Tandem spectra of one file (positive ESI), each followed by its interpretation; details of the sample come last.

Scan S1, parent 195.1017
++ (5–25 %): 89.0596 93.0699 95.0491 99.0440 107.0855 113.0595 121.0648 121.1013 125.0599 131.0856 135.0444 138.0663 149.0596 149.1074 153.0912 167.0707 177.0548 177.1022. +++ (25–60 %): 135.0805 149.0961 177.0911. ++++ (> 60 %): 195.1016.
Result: Composition C11H15O3+; not identified further. Observed at 211 s.

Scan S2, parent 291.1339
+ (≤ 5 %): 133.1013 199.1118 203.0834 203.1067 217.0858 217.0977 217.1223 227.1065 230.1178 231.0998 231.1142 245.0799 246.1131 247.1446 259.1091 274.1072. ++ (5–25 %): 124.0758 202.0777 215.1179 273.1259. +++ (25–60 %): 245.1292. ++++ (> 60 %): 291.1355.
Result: Main product ions: 245.1292 C14H17N2O2+, 124.0758 C7H10NO+. Composition C15H19N2O4+; not identified further. Observed at 212 s.

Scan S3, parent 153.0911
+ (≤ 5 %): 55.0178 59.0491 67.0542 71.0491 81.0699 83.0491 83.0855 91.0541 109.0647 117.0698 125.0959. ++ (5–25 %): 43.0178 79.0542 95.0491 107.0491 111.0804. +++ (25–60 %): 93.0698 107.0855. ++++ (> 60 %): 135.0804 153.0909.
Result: Assigned ions: 135.0804 C9H11O+, 107.0855 C8H11+, 93.0698 C7H9+. Composition C9H13O2+; not identified further. Possibly formed in the source. Observed at 213 s.

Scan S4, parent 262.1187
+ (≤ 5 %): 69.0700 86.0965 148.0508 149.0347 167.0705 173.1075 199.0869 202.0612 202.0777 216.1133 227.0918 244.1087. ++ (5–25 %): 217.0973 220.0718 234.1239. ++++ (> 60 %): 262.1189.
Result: Imazapyr, C13H15N3O3, [M+H]+, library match (level 2). SMILES CC(C)C1(C)N=C(c2ncccc2C(=O)O)NC1=O. Observed at 214 s.

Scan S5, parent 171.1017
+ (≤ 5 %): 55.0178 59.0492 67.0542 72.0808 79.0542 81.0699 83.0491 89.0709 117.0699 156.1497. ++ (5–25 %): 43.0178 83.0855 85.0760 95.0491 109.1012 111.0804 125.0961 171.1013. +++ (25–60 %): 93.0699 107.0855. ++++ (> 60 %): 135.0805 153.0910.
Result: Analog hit: Loliolide | CC1(C)CC(O)CC2(C)OC(=O)C=C12 | [M+H]+ | delta -26.0157 | -C2H2. (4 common, 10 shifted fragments) That gives C9H14O3 ([M+H]+). The formula is firmer than the structure. Observed at 214 s.

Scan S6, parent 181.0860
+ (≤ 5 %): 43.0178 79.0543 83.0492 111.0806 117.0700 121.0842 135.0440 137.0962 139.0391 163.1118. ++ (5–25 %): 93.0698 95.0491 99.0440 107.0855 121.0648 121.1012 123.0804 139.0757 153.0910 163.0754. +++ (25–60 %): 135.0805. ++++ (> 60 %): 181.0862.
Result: Peaks explained: 163.0754 C10H11O2+, 135.0805 C9H11O+, 121.0648 C8H9O+. Composition C10H13O3+; not identified further. Observed at 215 s.

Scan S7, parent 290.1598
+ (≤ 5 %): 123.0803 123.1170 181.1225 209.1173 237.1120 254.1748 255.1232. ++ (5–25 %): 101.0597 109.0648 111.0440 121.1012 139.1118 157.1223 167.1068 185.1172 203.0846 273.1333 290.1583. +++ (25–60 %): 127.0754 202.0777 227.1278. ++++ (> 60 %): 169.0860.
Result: Fragment formulas: 273.1333 C13H21O6+, 227.1278 C12H19O4+, 169.0860 C9H13O3+, 127.0754 C7H11O2+. Composition C13H24NO6+; not identified further. Observed at 215 s.

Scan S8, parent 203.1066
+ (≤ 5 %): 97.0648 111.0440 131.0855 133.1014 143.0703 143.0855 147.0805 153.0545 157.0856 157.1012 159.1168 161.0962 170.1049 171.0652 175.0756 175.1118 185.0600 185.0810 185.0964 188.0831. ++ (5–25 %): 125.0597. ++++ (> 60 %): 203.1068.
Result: Assigned ions: 175.0756 C11H11O2+, 161.0962 C11H13O+, 157.1012 C12H13+, 125.0597 C7H9O2+. Composition C13H15O2+; not identified further. Observed at 216 s.

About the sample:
Listed for the study as a whole: Synechococcus, environmental samples
MS platform: Orbitrap Exploris 480
Study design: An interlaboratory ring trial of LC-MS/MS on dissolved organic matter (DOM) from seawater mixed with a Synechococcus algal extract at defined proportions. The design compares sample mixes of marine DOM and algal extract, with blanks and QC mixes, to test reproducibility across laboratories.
Method: Pos mode, MS2, Orbitrap Exploris 480, C18
Material: DOM extract with high algal extract (45 ug)
Title: DOM Interlab Ring Trial LCMS - Lab 26
MassIVE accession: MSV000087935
